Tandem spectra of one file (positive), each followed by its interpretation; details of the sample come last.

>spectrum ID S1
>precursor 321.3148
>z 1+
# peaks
95.085  7.64 C7H11+
97.101  10.12 C7H13+
109.101  7.67 C8H13+
111.080  1.86 C7H11O+
111.117  7.48 C8H15+
121.101  3.83 C9H13+
123.117  5.15 C9H15+ (loss of C13H26O)
125.133  2.86 C9H17+ (loss of C13H24O)
135.117  5.18 C10H15+ (loss of C12H26O)
137.133  3.07 C10H17+ (loss of C12H24O)
149.133  3.95 C11H17+ (loss of C11H24O)
163.148  2.35 C12H19+ (loss of C10H22O)
303.305  19.29 C22H39+ (loss of H2O)
321.315  100.00 C22H41O+ precursor
Interpretation: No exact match. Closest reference: Lactobacillic acid, CCCCCCC1CC1CCCCCCCCCC(=O)O ([M+H-H2O]+ 279.2682), shifted by +42.0470 (+C3H6). 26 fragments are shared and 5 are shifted. Ion formula C22H41O+. Retention time: 13.8 min.

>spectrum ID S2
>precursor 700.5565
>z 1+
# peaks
97.101  8.02 C7H13+
111.117  4.87 C8H15+
117.091  11.17 C6H13O2+
131.070  3.97
133.086  100.00 C6H13O3+
161.117  2.05
177.112  29.83 C8H17O4+
184.073  8.14
191.144  2.50
221.139  3.00
517.387  9.39
641.381  3.51
Interpretation: Ion C36H78NO11+, likely [M+NH4]+ of C36H74O11; structure open. Likely class: Organooxygen compounds. Confidence 0.99. Retention time: 10.0 min.
Ranked candidates for C36H74O11 [M+NH4]+: CCCCCCCCCCCCCCCCOCCOCCOCCOCCOCCOCCOCCOCCOCCOCCO 0.50; something else 0.50

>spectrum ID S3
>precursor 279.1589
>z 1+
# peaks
148.971  31.10
167.046  2.85
205.086  100.00 C12H13O3+ (loss of C4H10O)
261.200  2.01
Interpretation: The ion is C16H23O4+. Confidence 0.92. Retention time: 13.5 min.

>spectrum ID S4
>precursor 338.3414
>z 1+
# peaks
95.085  9.15
97.101  15.67 C7H13+
109.101  8.84 C8H13+
111.117  11.60 C8H15+
114.091  11.40 C6H12NO+
121.101  7.83 C9H13+
128.107  9.69 C7H14NO+
135.117  11.71 C10H15+
142.123  6.98 C8H16NO+ (loss of C14H28)
149.133  10.47 C11H17+ (loss of C11H27NO)
163.148  7.64 C12H19+ (loss of C10H25NO)
303.305  33.40 C22H39+ (loss of H2O + NH3)
321.316  35.47 C22H41O+ (loss of NH3)
338.342  100.00 C22H44NO+ precursor
Interpretation: C22H43NO, seen as [M+H]+: FA 22:1 amide. Retention time: 13.7 min.

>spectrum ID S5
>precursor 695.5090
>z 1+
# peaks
146.982  12.41 C2H5NaO4P+
472.451  2.49
490.463  2.93
512.444  100.00 C32H59NNaO2+ (loss of C5H14NO4P)
636.437  42.58 C34H64NNaO6P+ (loss of C3H9N)
695.510  4.32 C37H73N2NaO6P+ precursor
Interpretation: Ion C37H73N2NaO6P+, likely [M+Na]+ of C37H73N2O6P; structure open. Confidence 0.99. Retention time: 13.9 min.

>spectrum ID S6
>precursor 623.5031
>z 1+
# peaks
91.054  35.64 C7H7+
93.070  29.35 C7H9+
95.085  53.56 C7H11+
105.070  25.46 C8H9+
107.086  16.32 C8H11+
109.101  29.00 C8H13+
117.070  26.46 C9H9+
119.086  31.35 C9H11+
123.117  15.95 C9H15+
131.086  33.33 C10H11+
133.101  18.85 C10H13+
145.101  21.51 C11H13+
159.117  14.69 C12H15+
623.505  100.00 C41H67O4+ precursor
Interpretation: Ion C41H67O4+, likely [M+H-H2O]+ of C41H68O5; structure open. Likely class: Glycerolipids. Confidence 0.96. Retention time: 14.5 min.

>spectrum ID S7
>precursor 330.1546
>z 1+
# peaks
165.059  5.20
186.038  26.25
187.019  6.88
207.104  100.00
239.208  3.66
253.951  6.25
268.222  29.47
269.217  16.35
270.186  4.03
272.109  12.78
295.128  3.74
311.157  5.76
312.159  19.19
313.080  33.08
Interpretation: Not annotated. Retention time: 13.7 min.

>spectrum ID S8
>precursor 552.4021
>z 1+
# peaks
104.107  45.21 C5H14NO+
184.074  100.00 C5H15NO4P+
258.111  3.00
369.337  3.47
534.393  12.44 C28H57NO6P+ (loss of H2O)
552.403  28.71 C28H59NO7P+ precursor
Interpretation: Level 3: LPC 20:0 | C28H58NO7P | [M+H]+. Retention time: 11.1 min.

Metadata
Organism: Homo sapiens
Mass spectrometer: LTQ Velos ETD
Sample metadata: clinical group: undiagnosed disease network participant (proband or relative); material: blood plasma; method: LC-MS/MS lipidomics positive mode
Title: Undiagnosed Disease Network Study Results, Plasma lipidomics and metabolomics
